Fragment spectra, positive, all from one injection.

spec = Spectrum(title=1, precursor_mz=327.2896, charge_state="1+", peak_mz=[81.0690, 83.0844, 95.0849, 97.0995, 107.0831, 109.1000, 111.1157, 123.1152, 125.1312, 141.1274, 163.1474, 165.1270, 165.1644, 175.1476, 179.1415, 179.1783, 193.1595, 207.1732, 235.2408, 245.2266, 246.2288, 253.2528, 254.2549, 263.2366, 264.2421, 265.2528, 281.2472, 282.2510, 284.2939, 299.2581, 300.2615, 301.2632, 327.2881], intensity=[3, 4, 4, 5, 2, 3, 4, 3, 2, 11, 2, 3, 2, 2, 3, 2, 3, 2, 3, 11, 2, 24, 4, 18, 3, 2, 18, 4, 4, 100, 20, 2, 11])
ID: Ion C20H39O3+, likely [M+H]+ of C20H38O3; structure open. (p = 0.98). Retention 424 s.
Possible structures for C20H38O3 [M+H]+ (probability): ethyl 10-oxooctadecanoate, CCCCCCCCC(=O)CCCCCCCCC(=O)OCC (0.25) | other (0.75)
Peaks: 111.1157: C8H15+ | 141.1274: C9H17O+ | 245.2266: C18H29+ | 253.2528: C17H33O+ | 263.2366: C18H31O+ | 281.2472: C18H33O2+ | 299.2581: C18H35O3+ | 327.2881: C20H39O3+ (precursor)

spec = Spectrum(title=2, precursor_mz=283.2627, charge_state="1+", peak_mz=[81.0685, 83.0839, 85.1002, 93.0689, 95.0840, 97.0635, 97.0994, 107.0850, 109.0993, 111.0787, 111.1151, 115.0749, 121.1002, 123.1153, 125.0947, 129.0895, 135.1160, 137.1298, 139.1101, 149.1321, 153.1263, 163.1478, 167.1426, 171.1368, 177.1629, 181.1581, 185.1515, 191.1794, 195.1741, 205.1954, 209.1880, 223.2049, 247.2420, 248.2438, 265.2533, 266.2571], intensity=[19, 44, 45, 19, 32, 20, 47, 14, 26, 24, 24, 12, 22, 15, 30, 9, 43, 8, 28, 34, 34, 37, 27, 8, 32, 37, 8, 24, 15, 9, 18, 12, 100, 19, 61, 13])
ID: Composition C18H35O2+; not identified further. (p = 1.00). Retention 421 s.
Peaks: 81.0685: C6H9+ | 85.1002: C6H13+ | 93.0689: C7H9+ | 97.0635: C6H9O+ | 107.0850: C8H11+ | 115.0749: C6H11O2+ | 121.1002: C9H13+ | 123.1153: C9H15+ | 125.0947: C8H13O+ | 129.0895: C7H13O2+ | 135.1160: C10H15+ | 139.1101: C9H15O+ | 149.1321: C11H17+ | 153.1263: C10H17O+ | 167.1426: C11H19O+ | 171.1368: C10H19O2+ | 181.1581: C12H21O+ | 195.1741: C13H23O+ | 209.1880: C14H25O+ | 223.2049: C15H27O+ | 247.2420: C18H31+

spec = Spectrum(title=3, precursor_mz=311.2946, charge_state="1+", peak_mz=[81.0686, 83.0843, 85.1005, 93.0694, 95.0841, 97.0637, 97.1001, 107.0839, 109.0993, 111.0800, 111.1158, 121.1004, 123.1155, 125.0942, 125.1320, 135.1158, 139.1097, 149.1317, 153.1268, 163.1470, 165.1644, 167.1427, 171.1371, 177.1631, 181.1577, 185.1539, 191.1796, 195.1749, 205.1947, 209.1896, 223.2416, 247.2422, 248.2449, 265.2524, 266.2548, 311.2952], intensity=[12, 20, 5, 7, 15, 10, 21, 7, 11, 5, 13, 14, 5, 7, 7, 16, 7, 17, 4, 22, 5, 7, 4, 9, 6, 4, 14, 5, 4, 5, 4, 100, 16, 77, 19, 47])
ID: Ion C20H39O2+, likely [M+H]+ of C20H38O2; structure open. (p = 0.98). Retention 413 s.
Peaks: 81.0686: C6H9+ | 83.0843: C6H11+ | 85.1005: C6H13+ | 93.0694: C7H9+ | 95.0841: C7H11+ | 97.0637: C6H9O+ | 97.1001: C7H13+ | 111.0800: C7H11O+ | 111.1158: C8H15+ | 121.1004: C9H13+ | 123.1155: C9H15+ | 125.1320: C9H17+ | 135.1158: C10H15+ | 149.1317: C11H17+ | 153.1268: C10H17O+ | 163.1470: C12H19+ | 167.1427: C11H19O+ | 171.1371: C10H19O2+ | 181.1577: C12H21O+ | 209.1896: C14H25O+ | 223.2416: C16H31+ | 247.2422: C18H31+ | 265.2524: C18H33O+ | 311.2952: C20H39O2+ (precursor)

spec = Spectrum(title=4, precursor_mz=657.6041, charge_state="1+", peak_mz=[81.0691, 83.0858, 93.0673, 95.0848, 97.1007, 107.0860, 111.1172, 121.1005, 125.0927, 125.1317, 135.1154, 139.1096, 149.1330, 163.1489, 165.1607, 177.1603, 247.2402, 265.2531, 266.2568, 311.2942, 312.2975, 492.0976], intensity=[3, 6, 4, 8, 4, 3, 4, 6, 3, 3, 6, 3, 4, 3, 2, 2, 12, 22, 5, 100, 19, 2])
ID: Composition C40H81O6+; not identified further. Class: Fatty Acyls. (p = 0.99). Retention 415 s.
Peaks: 83.0858: C6H11+ | 95.0848: C7H11+ | 97.1007: C7H13+ | 111.1172: C8H15+ | 121.1005: C9H13+ | 135.1154: C10H15+ | 247.2402: C18H31+ | 311.2942: C20H39O2+

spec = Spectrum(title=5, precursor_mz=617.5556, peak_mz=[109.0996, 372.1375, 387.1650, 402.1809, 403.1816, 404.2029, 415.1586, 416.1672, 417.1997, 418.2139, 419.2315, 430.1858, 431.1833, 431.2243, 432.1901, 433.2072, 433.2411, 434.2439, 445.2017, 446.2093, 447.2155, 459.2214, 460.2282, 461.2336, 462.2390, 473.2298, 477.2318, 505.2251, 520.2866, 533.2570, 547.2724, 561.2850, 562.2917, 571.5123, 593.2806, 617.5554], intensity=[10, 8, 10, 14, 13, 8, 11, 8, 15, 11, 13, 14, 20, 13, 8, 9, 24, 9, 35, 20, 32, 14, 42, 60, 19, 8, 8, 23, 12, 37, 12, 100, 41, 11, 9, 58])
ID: Not annotated. Retention 476 s.

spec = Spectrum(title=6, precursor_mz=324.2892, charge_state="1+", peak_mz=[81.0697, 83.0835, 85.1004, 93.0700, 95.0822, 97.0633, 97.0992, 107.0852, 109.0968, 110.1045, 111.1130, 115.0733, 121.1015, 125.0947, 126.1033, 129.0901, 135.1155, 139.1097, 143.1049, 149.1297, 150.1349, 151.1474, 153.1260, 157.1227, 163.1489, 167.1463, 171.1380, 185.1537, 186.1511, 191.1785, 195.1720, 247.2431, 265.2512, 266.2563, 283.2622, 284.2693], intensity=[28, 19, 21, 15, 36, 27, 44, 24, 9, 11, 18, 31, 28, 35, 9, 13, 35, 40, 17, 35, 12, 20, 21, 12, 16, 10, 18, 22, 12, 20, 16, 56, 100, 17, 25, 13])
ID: Composition C20H38NO2+; not identified further. (p = 0.98). Retention 421 s.
Peaks: 81.0697: C6H9+ | 85.1004: C6H13+ | 93.0700: C7H9+ | 97.0633: C6H9O+ | 107.0852: C8H11+ | 121.1015: C9H13+ | 125.0947: C8H13O+ | 129.0901: C7H13O2+ | 135.1155: C10H15+ | 151.1474: C11H19+ | 153.1260: C10H17O+ | 171.1380: C10H19O2+ | 185.1537: C11H21O2+ | 191.1785: C14H23+ | 265.2512: C18H33O+ | 283.2622: C18H35O2+

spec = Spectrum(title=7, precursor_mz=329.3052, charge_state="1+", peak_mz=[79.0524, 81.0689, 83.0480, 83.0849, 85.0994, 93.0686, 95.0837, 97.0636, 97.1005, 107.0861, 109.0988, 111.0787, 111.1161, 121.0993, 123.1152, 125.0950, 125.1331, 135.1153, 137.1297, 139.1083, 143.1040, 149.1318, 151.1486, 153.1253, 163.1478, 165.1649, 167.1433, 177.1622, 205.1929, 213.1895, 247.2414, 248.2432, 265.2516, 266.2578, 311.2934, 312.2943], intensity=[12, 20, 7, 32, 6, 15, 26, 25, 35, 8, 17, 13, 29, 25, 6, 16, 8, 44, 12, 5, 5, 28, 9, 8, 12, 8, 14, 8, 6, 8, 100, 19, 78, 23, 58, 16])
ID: Level 3: related to FA 18:1 ethyl ester, with +H2O (+18.0106 Da). 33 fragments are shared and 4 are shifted. That gives C20H41O3+. Suggests water added: a hydrated form, or a less dehydrated ion of the same compound. The scaffold is a hypothesis. Retention 414 s.
Peaks: 81.0689: C6H9+ | 83.0480: C5H7O+ | 83.0849: C6H11+ | 93.0686: C7H9+ | 97.0636: C6H9O+ | 97.1005: C7H13+ | 111.1161: C8H15+ | 125.0950: C8H13O+ | 135.1153: C10H15+ | 149.1318: C11H17+ | 163.1478: C12H19+ | 177.1622: C13H21+ | 247.2414: C18H31+ | 265.2516: C18H33O+ | 311.2934: C20H39O2+

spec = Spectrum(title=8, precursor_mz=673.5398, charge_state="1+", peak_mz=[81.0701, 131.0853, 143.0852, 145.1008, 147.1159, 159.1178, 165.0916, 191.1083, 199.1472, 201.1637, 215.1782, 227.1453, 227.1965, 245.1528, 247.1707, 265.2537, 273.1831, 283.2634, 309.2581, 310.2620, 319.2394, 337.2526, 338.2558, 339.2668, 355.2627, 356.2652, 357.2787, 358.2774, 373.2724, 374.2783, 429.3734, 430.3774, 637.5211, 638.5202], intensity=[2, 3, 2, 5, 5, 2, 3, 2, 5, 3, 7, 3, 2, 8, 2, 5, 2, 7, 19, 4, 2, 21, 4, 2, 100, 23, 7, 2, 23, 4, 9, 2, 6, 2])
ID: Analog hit: *OC1CCC2(C)C(C1)CC(O)C1C2CC(O)C2(C)C(C(C)CCC(=O)O)CCC12 with * = one 18:2 acyl chain | [M+H]+ | delta +2.0157 | +H2. 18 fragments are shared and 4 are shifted. Formula C42H72O6, [M+H]+. The scaffold is a hypothesis. Retention 495 s.
Peaks: 145.1008: C11H13+ | 147.1159: C11H15+ | 199.1472: C15H19+ | 201.1637: C15H21+ | 215.1782: C16H23+ | 245.1528: C16H21O2+ | 273.1831: C18H25O2+ | 319.2394: C24H31+ | 337.2526: C24H33O+ | 339.2668: C24H35O+ | 355.2627: C24H35O2+ | 357.2787: C24H37O2+ | 373.2724: C24H37O3+

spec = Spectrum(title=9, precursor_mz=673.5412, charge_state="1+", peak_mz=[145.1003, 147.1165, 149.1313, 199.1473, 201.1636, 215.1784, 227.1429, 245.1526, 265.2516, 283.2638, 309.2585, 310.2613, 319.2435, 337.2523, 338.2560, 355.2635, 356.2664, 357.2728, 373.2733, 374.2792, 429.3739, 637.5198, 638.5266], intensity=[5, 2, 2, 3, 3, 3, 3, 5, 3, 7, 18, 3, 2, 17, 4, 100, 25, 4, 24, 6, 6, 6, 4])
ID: Ion C42H73O6+, likely [M+H]+ of C42H72O6; structure open. (p = 0.94). Retention 494 s.
Possible structures for C42H72O6 [M+H]+ (probability): CCCCCCC(O)CCCCCCCCCCC(=O)OC1CCC2(C)C(CCC3C2CC(=O)C2(C)C(C(C)CCC(=O)O)CCC32)C1 (in silico) (0.09) | CCCCCCCCC=CCCCCCCCC(=O)OC1CCC2(C)C(C1)CC(O)C1C2CC(O)C2(C)C(C(C)CCC(=O)O)CCC12 (0.07) | other (0.84)
Peaks: 145.1003: C11H13+ | 245.1526: C16H21O2+ | 337.2523: C24H33O+ | 355.2635: C24H35O2+ | 373.2733: C24H37O3+ | 637.5198: C42H69O4+

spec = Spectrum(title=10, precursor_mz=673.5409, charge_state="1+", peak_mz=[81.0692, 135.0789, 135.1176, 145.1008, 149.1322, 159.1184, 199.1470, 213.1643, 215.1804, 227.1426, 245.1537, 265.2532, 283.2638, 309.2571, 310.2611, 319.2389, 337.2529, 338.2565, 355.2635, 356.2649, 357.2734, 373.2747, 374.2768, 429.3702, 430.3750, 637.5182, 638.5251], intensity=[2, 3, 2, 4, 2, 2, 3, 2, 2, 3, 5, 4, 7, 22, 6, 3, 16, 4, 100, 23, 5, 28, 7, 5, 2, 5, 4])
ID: Level 3: related to *OC1CCC2(C)C(C1)CC(O)C1C2CC(O)C2(C)C(C(C)CCC(=O)O)CCC12 with * = one 22:2 acyl chain, with -C4H6 (-54.0470 Da). 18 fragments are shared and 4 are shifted. That gives C42H72O6 ([M+H]+). Treat the relationship as a lead only. Retention 495 s.
Peaks: 145.1008: C11H13+ | 149.1322: C11H17+ | 199.1470: C15H19+ | 227.1426: C16H19O+ | 245.1537: C16H21O2+ | 319.2389: C24H31+ | 337.2529: C24H33O+ | 355.2635: C24H35O2+ | 637.5182: C42H69O4+

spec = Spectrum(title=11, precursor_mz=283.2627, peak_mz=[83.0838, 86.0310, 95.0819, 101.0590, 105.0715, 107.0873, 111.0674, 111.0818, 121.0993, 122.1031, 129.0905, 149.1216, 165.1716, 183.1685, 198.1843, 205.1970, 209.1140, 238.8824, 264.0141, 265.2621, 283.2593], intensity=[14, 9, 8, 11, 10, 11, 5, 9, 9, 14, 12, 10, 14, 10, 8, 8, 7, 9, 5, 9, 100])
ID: No confident match or formula. Retention 446 s.

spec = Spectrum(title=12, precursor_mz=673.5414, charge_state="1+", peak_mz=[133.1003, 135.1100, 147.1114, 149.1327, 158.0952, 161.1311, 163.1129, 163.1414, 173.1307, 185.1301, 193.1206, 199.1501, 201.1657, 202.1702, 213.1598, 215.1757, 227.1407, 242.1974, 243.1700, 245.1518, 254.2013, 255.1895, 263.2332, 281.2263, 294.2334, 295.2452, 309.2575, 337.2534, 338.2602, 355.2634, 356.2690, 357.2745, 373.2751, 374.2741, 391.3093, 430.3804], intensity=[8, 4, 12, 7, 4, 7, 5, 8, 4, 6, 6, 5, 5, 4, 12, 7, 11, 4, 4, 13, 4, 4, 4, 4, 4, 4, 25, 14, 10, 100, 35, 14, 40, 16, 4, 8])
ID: Ion C42H73O6+, likely [M+H]+ of C42H72O6; structure open. (p = 0.94). Retention 487 s.
Possible structures for C42H72O6 [M+H]+ (probability): CCCCCCC(O)CCCCCCCCCCC(=O)OC1CCC2(C)C(CCC3C2CC(=O)C2(C)C(C(C)CCC(=O)O)CCC32)C1 (in silico) (0.06) | CCCCCCCCC=CCCCCCCCC(=O)OC1CCC2(C)C(C1)CC(O)C1C2CC(O)C2(C)C(C(C)CCC(=O)O)CCC12 (0.04) | CCCCCCC(O)CCCCCCCCCCC(=O)OC1CCC2(C)C(C1)C(=O)CC1C2CCC2(C)C(C(C)CCC(=O)O)CCC12 (in silico) (0.03) | CCCCCCC(CCCCCCCCCCC(=O)O)OC(=O)CCC(C)C1CCC2C3CCC4CC(O)CCC4(C)C3CC(=O)C12C (in silico) (0.03) | other (0.84)
Peaks: 133.1003: C10H13+ | 149.1327: C11H17+ | 161.1311: C12H17+ | 173.1307: C13H17+ | 193.1206: C12H17O2+ | 227.1407: C16H19O+ | 245.1518: C16H21O2+ | 309.2575: C23H33+ | 355.2634: C24H35O2+

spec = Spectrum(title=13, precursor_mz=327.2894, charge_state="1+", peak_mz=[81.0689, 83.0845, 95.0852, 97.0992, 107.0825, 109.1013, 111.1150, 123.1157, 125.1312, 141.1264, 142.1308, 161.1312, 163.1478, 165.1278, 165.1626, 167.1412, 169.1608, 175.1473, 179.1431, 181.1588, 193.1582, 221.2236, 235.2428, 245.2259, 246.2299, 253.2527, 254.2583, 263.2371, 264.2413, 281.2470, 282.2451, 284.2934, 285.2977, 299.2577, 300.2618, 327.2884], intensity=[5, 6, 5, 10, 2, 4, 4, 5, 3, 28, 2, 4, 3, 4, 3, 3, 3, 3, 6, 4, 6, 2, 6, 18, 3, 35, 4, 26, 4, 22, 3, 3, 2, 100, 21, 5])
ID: Ion C20H39O3+, likely [M+H]+ of C20H38O3; structure open. (p = 0.98). Retention 425 s.
Possible structures for C20H38O3 [M+H]+ (probability): ethyl 10-oxooctadecanoate, CCCCCCCCC(=O)CCCCCCCCC(=O)OCC (0.25) | other (0.75)
Peaks: 81.0689: C6H9+ | 83.0845: C6H11+ | 95.0852: C7H11+ | 123.1157: C9H15+ | 141.1264: C9H17O+ | 179.1431: C12H19O+ | 181.1588: C12H21O+ | 245.2259: C18H29+ | 253.2527: C17H33O+ | 263.2371: C18H31O+ | 281.2470: C18H33O2+ | 299.2577: C18H35O3+ | 327.2884: C20H39O3+ (precursor)

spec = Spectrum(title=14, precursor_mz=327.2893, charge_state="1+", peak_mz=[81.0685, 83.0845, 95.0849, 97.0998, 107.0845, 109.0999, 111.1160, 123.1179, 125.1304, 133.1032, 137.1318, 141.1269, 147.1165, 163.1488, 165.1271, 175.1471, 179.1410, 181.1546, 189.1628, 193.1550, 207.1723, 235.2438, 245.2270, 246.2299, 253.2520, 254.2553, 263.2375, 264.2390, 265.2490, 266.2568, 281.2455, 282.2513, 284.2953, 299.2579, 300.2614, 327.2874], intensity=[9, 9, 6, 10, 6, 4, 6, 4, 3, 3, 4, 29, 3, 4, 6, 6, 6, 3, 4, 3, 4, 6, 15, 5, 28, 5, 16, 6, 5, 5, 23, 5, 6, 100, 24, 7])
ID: Ion C20H39O3+, likely [M+H]+ of C20H38O3; structure open. (p = 0.98). Retention 423 s.
Possible structures for C20H38O3 [M+H]+ (probability): ethyl 10-oxooctadecanoate, CCCCCCCCC(=O)CCCCCCCCC(=O)OCC (0.25) | other (0.75)
Peaks: 81.0685: C6H9+ | 83.0845: C6H11+ | 95.0849: C7H11+ | 97.0998: C7H13+ | 107.0845: C8H11+ | 111.1160: C8H15+ | 137.1318: C10H17+ | 141.1269: C9H17O+ | 165.1271: C11H17O+ | 175.1471: C13H19+ | 253.2520: C17H33O+ | 281.2455: C18H33O2+ | 299.2579: C18H35O3+ | 327.2874: C20H39O3+ (precursor)

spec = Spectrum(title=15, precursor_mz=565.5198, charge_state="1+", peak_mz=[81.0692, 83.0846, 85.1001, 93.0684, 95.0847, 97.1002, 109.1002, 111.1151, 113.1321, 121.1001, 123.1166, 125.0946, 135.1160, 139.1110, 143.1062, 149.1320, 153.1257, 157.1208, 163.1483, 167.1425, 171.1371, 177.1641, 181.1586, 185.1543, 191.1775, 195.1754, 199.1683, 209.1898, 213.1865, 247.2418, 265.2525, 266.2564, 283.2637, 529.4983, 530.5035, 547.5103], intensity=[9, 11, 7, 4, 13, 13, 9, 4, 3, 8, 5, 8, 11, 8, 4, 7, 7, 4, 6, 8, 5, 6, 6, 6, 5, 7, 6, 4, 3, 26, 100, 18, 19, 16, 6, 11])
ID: Composition C36H69O4+; not identified further. (p = 1.00). Retention 422 s.
Peaks: 81.0692: C6H9+ | 83.0846: C6H11+ | 85.1001: C6H13+ | 95.0847: C7H11+ | 97.1002: C7H13+ | 109.1002: C8H13+ | 121.1001: C9H13+ | 123.1166: C9H15+ | 125.0946: C8H13O+ | 135.1160: C10H15+ | 139.1110: C9H15O+ | 143.1062: C8H15O2+ | 149.1320: C11H17+ | 153.1257: C10H17O+ | 157.1208: C9H17O2+ | 163.1483: C12H19+ | 167.1425: C11H19O+ | 171.1371: C10H19O2+ | 181.1586: C12H21O+ | 191.1775: C14H23+ | 199.1683: C12H23O2+ | 209.1898: C14H25O+ | 247.2418: C18H31+ | 265.2525: C18H33O+ | 529.4983: C36H65O2+

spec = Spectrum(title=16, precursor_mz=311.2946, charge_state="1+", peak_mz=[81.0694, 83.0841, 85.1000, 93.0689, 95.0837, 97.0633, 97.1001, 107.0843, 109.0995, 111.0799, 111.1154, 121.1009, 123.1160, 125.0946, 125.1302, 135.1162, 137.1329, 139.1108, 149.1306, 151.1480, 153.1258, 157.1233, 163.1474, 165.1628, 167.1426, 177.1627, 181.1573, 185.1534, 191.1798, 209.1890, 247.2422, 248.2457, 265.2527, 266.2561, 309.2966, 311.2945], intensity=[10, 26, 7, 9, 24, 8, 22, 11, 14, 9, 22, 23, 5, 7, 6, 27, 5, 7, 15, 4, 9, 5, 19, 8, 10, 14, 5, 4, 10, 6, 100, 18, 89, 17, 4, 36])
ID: Ion C20H39O2+, likely [M+H]+ of C20H38O2; structure open. (p = 0.98). Retention 415 s.
Peaks: 81.0694: C6H9+ | 85.1000: C6H13+ | 93.0689: C7H9+ | 97.0633: C6H9O+ | 97.1001: C7H13+ | 107.0843: C8H11+ | 111.0799: C7H11O+ | 111.1154: C8H15+ | 121.1009: C9H13+ | 123.1160: C9H15+ | 125.0946: C8H13O+ | 135.1162: C10H15+ | 139.1108: C9H15O+ | 151.1480: C11H19+ | 153.1258: C10H17O+ | 163.1474: C12H19+ | 165.1628: C12H21+ | 167.1426: C11H19O+ | 181.1573: C12H21O+ | 185.1534: C11H21O2+ | 209.1890: C14H25O+ | 247.2422: C18H31+ | 265.2527: C18H33O+ | 311.2945: C20H39O2+ (precursor)

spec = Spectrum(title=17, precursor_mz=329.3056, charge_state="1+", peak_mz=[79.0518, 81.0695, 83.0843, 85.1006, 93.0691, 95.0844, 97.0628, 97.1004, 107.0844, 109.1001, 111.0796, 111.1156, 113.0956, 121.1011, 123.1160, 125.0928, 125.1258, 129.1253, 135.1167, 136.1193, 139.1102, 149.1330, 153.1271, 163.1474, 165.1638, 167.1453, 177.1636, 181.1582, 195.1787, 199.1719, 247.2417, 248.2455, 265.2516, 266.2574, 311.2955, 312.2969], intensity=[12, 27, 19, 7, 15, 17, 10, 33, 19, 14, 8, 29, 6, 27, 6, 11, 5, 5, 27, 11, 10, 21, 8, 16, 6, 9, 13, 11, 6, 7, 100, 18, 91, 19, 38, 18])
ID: Ion C20H41O3+, likely [M+H]+ of C20H40O3; structure open. (p = 0.97). Retention 414 s.
Possible structures for C20H40O3 [M+H]+ (probability): ethyl 12-hydroxyoctadecanoate, CCCCCCC(O)CCCCCCCCCCC(=O)OCC (0.09) | ethyl 10-hydroxyoctadecanoate, CCCCCCCCC(O)CCCCCCCCC(=O)OCC (0.07) | ethyl 9-hydroxyoctadecanoate, CCCCCCCCCC(O)CCCCCCCC(=O)OCC (0.06) | other (0.78)
Peaks: 81.0695: C6H9+ | 83.0843: C6H11+ | 85.1006: C6H13+ | 93.0691: C7H9+ | 95.0844: C7H11+ | 97.1004: C7H13+ | 107.0844: C8H11+ | 109.1001: C8H13+ | 111.0796: C7H11O+ | 111.1156: C8H15+ | 113.0956: C7H13O+ | 121.1011: C9H13+ | 123.1160: C9H15+ | 135.1167: C10H15+ | 139.1102: C9H15O+ | 153.1271: C10H17O+ | 163.1474: C12H19+ | 165.1638: C12H21+ | 177.1636: C13H21+ | 247.2417: C18H31+ | 265.2516: C18H33O+

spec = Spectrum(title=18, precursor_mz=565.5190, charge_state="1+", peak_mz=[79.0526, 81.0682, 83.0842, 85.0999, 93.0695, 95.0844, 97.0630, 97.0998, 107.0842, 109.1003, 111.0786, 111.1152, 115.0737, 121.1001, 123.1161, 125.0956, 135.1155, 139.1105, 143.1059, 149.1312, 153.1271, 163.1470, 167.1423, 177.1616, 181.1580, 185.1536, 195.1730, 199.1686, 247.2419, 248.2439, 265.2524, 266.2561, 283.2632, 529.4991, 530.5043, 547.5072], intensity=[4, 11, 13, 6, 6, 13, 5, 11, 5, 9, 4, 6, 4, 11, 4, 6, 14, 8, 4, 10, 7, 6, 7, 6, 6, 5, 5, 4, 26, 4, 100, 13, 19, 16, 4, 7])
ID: Composition C36H69O4+; not identified further. (p = 1.00). Retention 421 s.
Peaks: 83.0842: C6H11+ | 85.0999: C6H13+ | 93.0695: C7H9+ | 95.0844: C7H11+ | 97.0998: C7H13+ | 107.0842: C8H11+ | 109.1003: C8H13+ | 121.1001: C9H13+ | 125.0956: C8H13O+ | 135.1155: C10H15+ | 139.1105: C9H15O+ | 149.1312: C11H17+ | 153.1271: C10H17O+ | 163.1470: C12H19+ | 167.1423: C11H19O+ | 181.1580: C12H21O+ | 185.1536: C11H21O2+ | 195.1730: C13H23O+ | 247.2419: C18H31+ | 265.2524: C18H33O+ | 283.2632: C18H35O2+ | 547.5072: C36H67O3+

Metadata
Source: Homo sapiens
Acquired on: maXis
Run details: material: feces; extract: methanol-water (1:1); clinical group: healthy; method: reverse phase C18, ESI positive, maXis II
Data set: twin study
Accession: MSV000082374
